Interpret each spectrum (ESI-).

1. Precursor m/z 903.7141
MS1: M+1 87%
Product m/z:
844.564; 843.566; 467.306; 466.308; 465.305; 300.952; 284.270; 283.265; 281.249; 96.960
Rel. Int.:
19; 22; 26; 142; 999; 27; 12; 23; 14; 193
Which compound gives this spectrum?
Unknown. tR 7.1 min. Energy setting: 28.

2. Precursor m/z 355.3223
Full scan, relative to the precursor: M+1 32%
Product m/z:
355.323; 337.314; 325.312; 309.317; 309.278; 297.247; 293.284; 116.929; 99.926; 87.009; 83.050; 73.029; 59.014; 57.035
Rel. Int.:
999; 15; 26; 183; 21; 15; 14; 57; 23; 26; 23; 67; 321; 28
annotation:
precursor; -; C21H41O2- (CH2O lost); C21H41O- (CH2O2 lost); -; -; C20H37O- (C2H6O2 lost); -; -; C3H3O3-; C5H7O-; C3H5O2-; C2H3O2-; C3H5O-
Identity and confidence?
Ion formula C22H43O3-; adduct and structure open. tR 7.2 min. Energy setting: 28.

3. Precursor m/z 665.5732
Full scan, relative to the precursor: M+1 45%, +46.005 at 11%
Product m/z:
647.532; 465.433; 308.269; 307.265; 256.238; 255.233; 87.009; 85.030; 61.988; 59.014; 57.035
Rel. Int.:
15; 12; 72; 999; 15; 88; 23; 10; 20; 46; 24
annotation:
-; -; -; C20H35O2-; -; C16H31O2-; -; -; -; C2H3O2-; -
What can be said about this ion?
Level 4: C41H77O6-. tR 7.2 min. Energy setting: 28.

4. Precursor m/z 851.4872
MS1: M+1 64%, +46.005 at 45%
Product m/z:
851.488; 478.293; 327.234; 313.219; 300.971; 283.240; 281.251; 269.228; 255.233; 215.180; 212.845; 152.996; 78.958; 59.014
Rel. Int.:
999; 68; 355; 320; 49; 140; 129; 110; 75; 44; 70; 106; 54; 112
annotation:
precursor; C27H42O7-•; C22H31O2-; C21H29O2-; -; -; -; C20H29-; C16H31O2-; -; -; C3H6O5P-; O3P-; C2H3O2-
Identity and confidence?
PG 21:6_22:6, C49H73O10P, [M-H]-; phosphatidylglycerol (or its isomer BMP) by its class-specific fragments. Chain lengths come from the fragments; sn-positions and double-bond positions are open. tR 7.2 min. Energy setting: 28.

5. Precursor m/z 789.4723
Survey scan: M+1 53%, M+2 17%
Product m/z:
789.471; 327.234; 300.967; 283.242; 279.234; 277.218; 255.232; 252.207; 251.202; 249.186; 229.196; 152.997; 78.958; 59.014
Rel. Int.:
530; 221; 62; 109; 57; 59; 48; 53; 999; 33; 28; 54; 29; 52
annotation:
precursor; C22H31O2-; -; -; C18H31O2-; C18H29O2-; -; -; C16H27O2-; -; -; -; -; C2H3O2-
Best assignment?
PG 16:2_22:6, C44H71O10P, [M-H]-; phosphatidylglycerol (or its isomer BMP) by its class-specific fragments. Double-bond positions are not determined. tR 7.2 min. Energy setting: 28.

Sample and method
Organism or sample type: Mus musculus
Instrument: Thermo Q Exactive HF hybrid Orbitrap
Preparation in this study: Liver homogenised in PBS, SPLASH internal standards, Bligh-Dyer extraction, resuspended in methanol:chloroform 9:1; Vanquish UHPLC with Q Exactive HF, data-dependent acquisition, positive and negative ESI.
Run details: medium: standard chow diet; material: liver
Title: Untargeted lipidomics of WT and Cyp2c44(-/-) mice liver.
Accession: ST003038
